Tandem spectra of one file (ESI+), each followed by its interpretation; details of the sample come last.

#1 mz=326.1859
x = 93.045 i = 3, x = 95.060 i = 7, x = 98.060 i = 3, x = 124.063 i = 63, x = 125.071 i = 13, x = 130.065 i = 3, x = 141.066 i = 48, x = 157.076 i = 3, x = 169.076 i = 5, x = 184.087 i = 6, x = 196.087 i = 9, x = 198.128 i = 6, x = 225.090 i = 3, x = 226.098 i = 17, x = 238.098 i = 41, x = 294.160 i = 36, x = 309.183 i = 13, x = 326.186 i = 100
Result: C19H24N3O2+; most likely C19H23N3O2 as [M+H]+. No structure assigned. (p = 0.95). RT = 13.5 min

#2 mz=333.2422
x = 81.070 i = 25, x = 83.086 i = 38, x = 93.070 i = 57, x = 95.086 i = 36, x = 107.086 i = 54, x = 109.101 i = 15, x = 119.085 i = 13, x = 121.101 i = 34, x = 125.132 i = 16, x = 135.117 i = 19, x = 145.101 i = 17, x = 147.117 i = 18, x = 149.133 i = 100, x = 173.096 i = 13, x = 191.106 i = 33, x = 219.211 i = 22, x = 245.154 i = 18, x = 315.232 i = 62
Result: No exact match. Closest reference: FA 18:3;O ([M+H-H2O]+ 277.2162), shifted by +56.0262 (+C3H4O). That gives C21H33O3+. The formula is firmer than the structure. RT = 13.6 min

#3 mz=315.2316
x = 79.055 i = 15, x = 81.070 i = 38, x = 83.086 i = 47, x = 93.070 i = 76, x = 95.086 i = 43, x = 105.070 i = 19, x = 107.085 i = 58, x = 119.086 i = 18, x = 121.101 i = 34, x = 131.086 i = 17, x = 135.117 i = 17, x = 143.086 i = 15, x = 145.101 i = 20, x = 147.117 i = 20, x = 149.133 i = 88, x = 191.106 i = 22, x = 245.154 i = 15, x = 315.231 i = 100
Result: Composition C21H31O2+; not identified further. (p = 0.99). RT = 13.6 min

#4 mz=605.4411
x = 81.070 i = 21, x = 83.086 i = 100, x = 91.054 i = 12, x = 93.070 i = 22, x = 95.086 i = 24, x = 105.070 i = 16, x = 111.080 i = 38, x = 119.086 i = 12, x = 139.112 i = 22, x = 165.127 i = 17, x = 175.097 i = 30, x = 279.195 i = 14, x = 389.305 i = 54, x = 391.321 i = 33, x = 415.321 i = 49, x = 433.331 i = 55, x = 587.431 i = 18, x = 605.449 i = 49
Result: Tentative composition C36H61O7+. (p = 0.81). RT = 13.6 min

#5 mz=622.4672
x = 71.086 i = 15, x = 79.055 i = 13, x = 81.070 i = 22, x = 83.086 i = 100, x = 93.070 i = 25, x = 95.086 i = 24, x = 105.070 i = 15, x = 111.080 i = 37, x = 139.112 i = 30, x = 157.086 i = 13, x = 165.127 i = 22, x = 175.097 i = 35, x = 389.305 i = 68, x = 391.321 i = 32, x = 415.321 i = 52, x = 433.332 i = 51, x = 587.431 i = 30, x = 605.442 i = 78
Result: Tentative composition C36H64NO7+. (p = 0.88). RT = 13.6 min

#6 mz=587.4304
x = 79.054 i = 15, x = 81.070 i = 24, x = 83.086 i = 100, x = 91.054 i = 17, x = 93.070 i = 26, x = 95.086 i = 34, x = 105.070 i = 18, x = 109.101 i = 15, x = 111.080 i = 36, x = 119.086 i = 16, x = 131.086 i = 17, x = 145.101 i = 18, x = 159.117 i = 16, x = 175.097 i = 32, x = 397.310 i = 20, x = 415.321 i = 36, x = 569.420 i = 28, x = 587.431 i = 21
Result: Tentative composition C36H59O6+. (p = 0.70). RT = 13.7 min

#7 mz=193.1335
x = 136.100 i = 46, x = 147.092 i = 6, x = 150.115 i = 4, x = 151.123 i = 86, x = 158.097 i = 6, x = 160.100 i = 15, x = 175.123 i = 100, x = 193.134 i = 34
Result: C11H17N2O+; most likely C11H16N2O as [M+H]+. No structure assigned. (p = 0.99). RT = 13.7 min

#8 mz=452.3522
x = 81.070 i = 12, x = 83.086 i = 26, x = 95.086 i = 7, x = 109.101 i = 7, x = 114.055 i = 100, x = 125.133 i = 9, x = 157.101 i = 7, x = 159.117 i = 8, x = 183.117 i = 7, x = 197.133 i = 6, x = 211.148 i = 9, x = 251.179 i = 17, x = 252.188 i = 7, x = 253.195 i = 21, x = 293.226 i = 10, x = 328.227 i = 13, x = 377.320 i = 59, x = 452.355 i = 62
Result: The ion is best explained as C30H46NO2+. RT = 13.7 min

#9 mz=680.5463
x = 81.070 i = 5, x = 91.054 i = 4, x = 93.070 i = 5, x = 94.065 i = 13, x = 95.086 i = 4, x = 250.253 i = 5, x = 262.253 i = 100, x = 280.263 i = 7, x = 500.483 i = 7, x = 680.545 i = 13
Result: C40H74NO7+; most likely C40H75NO8 as [M+H-H2O]+. No structure assigned. Class: Sphingolipids. (p = 0.94). RT = 13.8 min

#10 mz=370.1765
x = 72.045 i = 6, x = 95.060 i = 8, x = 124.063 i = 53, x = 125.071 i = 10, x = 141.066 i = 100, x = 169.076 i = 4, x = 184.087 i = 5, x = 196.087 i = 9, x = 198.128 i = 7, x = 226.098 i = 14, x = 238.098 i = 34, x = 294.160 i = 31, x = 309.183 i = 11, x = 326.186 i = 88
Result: Tentative composition C20H24N3O4+. (p = 0.59). RT = 13.9 min

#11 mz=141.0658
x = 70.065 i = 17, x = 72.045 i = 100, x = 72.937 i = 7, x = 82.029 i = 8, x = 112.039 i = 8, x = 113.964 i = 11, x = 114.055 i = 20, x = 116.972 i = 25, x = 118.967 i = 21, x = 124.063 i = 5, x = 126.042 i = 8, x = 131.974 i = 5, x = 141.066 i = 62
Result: C6H9N2O2+; most likely C6H8N2O2 as [M+H]+. No structure assigned. (p = 0.93). RT = 13.9 min.
Ranked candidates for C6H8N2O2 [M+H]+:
  11% gaboxadol, Oc1noc2c1CCNC2
  89% none of these

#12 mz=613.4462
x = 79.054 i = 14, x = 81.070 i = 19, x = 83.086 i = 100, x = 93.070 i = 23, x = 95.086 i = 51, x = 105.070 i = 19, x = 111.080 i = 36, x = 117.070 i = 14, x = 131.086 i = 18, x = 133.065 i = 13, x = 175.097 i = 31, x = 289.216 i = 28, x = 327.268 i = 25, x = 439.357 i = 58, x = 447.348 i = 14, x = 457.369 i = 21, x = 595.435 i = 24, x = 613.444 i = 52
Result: Tentative composition C38H61O6+. (p = 0.85). RT = 13.9 min

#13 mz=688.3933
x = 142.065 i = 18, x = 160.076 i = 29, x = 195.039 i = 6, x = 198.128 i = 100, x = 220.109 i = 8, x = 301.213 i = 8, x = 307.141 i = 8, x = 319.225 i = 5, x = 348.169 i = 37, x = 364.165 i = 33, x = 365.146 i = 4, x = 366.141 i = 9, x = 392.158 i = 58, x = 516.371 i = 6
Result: No annotation. RT = 13.9 min

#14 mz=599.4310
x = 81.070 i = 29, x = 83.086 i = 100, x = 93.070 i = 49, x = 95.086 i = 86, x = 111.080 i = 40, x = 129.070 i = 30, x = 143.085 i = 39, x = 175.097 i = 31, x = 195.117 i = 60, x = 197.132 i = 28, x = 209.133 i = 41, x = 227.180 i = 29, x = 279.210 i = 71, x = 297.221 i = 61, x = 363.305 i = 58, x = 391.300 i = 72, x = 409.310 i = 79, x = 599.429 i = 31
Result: Tentative composition C37H59O6+. (p = 0.84). RT = 13.9 min

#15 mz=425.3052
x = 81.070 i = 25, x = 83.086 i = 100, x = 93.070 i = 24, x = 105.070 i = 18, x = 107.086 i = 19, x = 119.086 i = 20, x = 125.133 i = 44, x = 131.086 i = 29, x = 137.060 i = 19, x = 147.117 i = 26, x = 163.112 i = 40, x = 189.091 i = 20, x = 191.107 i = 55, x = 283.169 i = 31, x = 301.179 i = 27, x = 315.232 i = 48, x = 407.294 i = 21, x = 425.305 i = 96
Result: Composition C28H41O3+; not identified further. (p = 0.99). RT = 14.0 min

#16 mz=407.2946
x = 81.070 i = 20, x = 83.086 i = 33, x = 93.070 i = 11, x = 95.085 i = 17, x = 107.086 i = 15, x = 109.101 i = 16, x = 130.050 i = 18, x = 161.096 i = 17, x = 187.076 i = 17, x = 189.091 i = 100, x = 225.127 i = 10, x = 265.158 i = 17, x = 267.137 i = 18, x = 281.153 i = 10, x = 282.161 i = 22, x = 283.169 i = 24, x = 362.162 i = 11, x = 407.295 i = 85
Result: Composition C28H39O2+; not identified further. (p = 0.94). RT = 14.0 min

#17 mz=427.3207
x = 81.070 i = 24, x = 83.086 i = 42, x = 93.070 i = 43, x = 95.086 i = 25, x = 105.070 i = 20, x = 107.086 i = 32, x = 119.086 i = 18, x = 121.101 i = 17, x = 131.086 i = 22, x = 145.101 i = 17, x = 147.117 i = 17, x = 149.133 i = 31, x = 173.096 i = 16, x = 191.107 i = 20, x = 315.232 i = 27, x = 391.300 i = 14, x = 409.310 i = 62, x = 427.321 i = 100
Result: Composition C28H43O3+; not identified further. (p = 0.99). RT = 14.1 min

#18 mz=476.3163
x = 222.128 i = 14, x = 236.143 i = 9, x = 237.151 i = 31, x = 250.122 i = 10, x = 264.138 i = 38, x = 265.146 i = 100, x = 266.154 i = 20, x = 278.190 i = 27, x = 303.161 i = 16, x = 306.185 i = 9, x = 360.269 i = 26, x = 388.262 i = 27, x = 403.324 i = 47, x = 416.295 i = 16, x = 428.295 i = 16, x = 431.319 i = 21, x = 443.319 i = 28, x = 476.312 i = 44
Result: Best formula C31H41NO3 as [M+H]+; not identified further. RT = 14.2 min

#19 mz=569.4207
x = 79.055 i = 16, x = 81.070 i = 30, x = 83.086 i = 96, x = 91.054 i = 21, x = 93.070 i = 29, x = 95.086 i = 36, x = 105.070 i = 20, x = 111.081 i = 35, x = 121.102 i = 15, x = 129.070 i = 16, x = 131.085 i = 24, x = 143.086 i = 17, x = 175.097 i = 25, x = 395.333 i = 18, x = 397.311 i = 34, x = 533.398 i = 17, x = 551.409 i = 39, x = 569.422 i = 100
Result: Tentative composition C36H57O5+. (p = 0.78). RT = 14.2 min

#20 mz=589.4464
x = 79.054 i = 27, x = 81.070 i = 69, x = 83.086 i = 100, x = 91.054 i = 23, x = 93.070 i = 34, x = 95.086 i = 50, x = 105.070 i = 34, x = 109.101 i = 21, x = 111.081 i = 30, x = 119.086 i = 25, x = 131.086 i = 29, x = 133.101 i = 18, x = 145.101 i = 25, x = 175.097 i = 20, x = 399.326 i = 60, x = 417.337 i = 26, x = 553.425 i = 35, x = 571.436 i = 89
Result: Tentative composition C36H61O6+. (p = 0.77). RT = 14.3 min

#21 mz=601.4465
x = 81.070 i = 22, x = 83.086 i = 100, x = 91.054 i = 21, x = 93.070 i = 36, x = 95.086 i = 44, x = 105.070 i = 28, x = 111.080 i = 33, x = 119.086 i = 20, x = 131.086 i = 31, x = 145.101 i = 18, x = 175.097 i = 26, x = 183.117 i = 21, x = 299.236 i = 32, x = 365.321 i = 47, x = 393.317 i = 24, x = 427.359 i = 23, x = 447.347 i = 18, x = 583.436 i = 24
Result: Tentative composition C37H61O6+. (p = 0.69). RT = 14.3 min

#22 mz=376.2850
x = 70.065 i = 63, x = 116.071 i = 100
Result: Level 3: related to FA 18:3 amide of leucine, with -CH4 (-16.0313 Da). That gives C23H37NO3 ([M+H]+). The formula is firmer than the structure. RT = 14.3 min

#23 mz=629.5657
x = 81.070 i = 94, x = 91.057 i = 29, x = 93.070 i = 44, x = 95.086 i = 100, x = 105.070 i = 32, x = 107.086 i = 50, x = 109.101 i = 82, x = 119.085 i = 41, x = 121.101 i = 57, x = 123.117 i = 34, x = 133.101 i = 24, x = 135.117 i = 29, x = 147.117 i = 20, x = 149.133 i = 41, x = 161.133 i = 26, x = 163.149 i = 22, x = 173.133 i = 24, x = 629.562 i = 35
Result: Ion C45H73O+; neutral C45H72O, RDBE 10; structure open. RT = 14.4 min

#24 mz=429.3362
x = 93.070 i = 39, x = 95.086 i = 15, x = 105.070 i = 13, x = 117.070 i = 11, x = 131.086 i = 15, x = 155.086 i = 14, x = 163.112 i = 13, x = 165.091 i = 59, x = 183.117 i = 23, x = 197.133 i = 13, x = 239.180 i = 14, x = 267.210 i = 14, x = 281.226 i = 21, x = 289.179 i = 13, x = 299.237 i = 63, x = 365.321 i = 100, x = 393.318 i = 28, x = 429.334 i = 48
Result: Composition C28H45O3+; not identified further. (p = 0.95). RT = 14.4 min

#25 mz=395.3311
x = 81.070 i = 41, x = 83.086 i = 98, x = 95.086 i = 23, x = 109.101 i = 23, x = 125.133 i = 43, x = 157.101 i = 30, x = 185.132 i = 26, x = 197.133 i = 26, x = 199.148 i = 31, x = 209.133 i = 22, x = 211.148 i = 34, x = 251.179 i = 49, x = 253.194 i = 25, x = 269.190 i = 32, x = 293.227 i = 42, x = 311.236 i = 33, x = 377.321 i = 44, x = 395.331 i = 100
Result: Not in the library, but it fragments like Ergosterol (CC(C)C(C)C=CC(C)C1CCC2C3=CC=C4CC(O)CCC4(C)C3CCC21C) offset by -2.0157 = -H2. Likely C28H42O, observed as [M+H]+. Reads as two fewer hydrogens (one more ring or double bond). The link is tentative. RT = 14.5 min

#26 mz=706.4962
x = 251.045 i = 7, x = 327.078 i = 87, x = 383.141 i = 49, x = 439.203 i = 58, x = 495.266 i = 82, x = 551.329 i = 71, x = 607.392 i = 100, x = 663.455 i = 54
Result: Not annotated. RT = 14.5 min

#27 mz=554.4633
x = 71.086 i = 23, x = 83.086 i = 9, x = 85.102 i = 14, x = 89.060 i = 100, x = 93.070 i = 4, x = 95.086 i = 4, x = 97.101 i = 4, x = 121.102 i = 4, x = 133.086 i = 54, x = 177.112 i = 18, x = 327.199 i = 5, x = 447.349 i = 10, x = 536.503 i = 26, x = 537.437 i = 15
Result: C29H64NO8+; most likely C29H60O8 as [M+NH4]+. No structure assigned. (p = 0.95). RT = 14.7 min.
Ranked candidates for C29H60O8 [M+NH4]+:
  41% CCCCCCCCCCCCCCCOCCOCCOCCOCCOCCOCCOCCO
  4% CC(C)CCCC(C)CCCC(C)CCOCCOCCOCCOCCOCCOCCOCCO
  55% none of these

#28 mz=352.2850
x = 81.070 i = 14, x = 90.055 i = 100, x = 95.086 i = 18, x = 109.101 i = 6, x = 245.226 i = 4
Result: Tentative: FA 18:2 amide of alanine (C21H37NO3, [M+H]+). The chain is known only by its carbons and double bonds. RT = 14.8 min

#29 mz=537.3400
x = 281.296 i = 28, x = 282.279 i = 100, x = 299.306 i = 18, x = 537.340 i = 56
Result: Not annotated. RT = 14.9 min

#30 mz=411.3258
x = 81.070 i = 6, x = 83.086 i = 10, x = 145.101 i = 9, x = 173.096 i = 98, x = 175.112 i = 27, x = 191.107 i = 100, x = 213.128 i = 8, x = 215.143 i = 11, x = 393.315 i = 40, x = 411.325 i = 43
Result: Composition C28H43O2+; not identified further. (p = 1.00). RT = 15.4 min

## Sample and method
Organism: Ampelomyces
Instrument: Q Exactive
Preparation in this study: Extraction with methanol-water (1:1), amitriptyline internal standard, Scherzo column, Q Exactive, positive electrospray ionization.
Sample: material: fungal Mycelia; time: 24 h; extract: methanol-water (1:1); method: Scherzo column, positive ESI, Q Exactive
Dataset: Tomato Endophyte Positive Mode
